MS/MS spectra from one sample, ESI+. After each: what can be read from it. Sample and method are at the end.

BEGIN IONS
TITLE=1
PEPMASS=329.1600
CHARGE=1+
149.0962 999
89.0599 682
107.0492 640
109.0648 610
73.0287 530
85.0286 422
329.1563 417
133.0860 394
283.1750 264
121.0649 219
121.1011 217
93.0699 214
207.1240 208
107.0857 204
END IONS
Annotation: Ion C16H25O7+, likely [M+H]+ of C16H24O7; structure open. It comes off at 1.8 min.
Fragment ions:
329.1563 = precursor
207.1240 = C9H19O5+
149.0962 = C10H13O+
133.0860 = C6H13O3+
121.1011 = C9H13+
121.0649 = C8H9O+
109.0648 = C7H9O+
107.0857 = C8H11+
107.0492 = C7H7O+
93.0699 = C7H9+
89.0599 = C4H9O2+
85.0286 = C4H5O2+
73.0287 = C3H5O2+

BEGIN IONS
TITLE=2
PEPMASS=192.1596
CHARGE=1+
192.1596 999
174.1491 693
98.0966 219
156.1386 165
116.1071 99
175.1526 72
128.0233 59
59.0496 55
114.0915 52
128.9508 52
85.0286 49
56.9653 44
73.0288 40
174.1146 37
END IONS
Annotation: C9H21NO3, [M+H]+: Triisopropanolamine or an isomer (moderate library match). CC(O)CN(CC(C)O)CC(C)O. It comes off at 0.3 min.
Fragment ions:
192.1596 = precursor
174.1491 = C9H20NO2+
156.1386 = C9H18NO+
116.1071 = C6H14NO+
114.0915 = C6H12NO+
98.0966 = C6H12N+
59.0496 = C3H7O+

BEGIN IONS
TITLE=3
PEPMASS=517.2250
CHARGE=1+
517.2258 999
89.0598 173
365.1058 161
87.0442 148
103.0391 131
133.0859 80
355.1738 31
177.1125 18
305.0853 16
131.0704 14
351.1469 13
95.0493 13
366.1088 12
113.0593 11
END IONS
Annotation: Ion C22H38NaO12+, likely [M+Na]+ of C22H38O12; structure open. It comes off at 2.1 min.
Fragment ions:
517.2258 = precursor
355.1738 = C16H28NaO7+
177.1125 = C8H17O4+
133.0859 = C6H13O3+
131.0704 = C6H11O3+
113.0593 = C6H9O2+
103.0391 = C4H7O3+
95.0493 = C6H7O+
89.0598 = C4H9O2+
87.0442 = C4H7O2+

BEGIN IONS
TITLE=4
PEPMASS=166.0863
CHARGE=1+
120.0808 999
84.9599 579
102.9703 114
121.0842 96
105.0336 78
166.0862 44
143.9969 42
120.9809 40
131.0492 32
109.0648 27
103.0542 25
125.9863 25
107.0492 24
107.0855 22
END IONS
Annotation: Ion formula C9H12NO2+; adduct and structure open. It comes off at 0.5 min.
Fragment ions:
166.0862 = precursor
120.0808 = C8H10N+
105.0336 = C7H5O+

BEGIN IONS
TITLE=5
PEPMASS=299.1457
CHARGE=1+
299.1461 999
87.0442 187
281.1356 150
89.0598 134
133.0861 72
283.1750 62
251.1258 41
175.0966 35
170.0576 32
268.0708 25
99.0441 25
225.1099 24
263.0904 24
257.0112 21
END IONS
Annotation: Ion C13H24NaO6+, likely [M+Na]+ of C13H24O6; structure open. It comes off at 1.6 min.
Fragment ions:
299.1461 = precursor
281.1356 = C13H22NaO5+
251.1258 = C12H20NaO4+
225.1099 = C10H18NaO4+
175.0966 = C8H15O4+
133.0861 = C6H13O3+
99.0441 = C5H7O2+
89.0598 = C4H9O2+
87.0442 = C4H7O2+

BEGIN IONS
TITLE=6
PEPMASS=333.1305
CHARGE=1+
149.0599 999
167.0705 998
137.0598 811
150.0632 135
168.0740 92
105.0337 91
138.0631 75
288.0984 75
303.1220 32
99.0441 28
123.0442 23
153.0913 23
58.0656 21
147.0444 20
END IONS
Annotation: Ion formula C18H21O6+; adduct and structure open. It comes off at 1.6 min.
Fragment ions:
167.0705 = C9H11O3+
149.0599 = C9H9O2+
137.0598 = C8H9O2+
105.0337 = C7H5O+

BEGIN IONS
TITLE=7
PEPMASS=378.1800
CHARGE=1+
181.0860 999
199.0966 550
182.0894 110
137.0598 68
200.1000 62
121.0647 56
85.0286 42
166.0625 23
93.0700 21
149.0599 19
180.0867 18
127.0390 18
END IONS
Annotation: No confident match or formula. It comes off at 1.5 min.

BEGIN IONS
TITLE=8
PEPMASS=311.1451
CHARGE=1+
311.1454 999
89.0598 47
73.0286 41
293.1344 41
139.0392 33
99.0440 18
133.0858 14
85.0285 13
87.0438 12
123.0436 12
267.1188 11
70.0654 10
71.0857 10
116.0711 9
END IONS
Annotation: Formula only (level 4): C11H22N2O8, [M+H]+. It comes off at 1.5 min.
Fragment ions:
311.1454 = precursor
293.1344 = C11H21N2O7+
267.1188 = C9H19N2O7+
139.0392 = C7H7O3+
133.0858 = C6H13O3+
123.0436 = C7H7O2+
116.0711 = C5H10NO2+
99.0440 = C5H7O2+
89.0598 = C4H9O2+
87.0438 = C4H7O2+
85.0285 = C4H5O2+
73.0286 = C3H5O2+
71.0857 = C5H11+
70.0654 = C4H8N+

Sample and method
Sample origin: Homo sapiens
Mass spectrometer: Q Exactive
Method: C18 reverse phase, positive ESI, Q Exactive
Extract: ethanol-water (9:1)
Material: arm skin swab
Keywords: SEED, untargeted metabolomics, fecal
MassIVE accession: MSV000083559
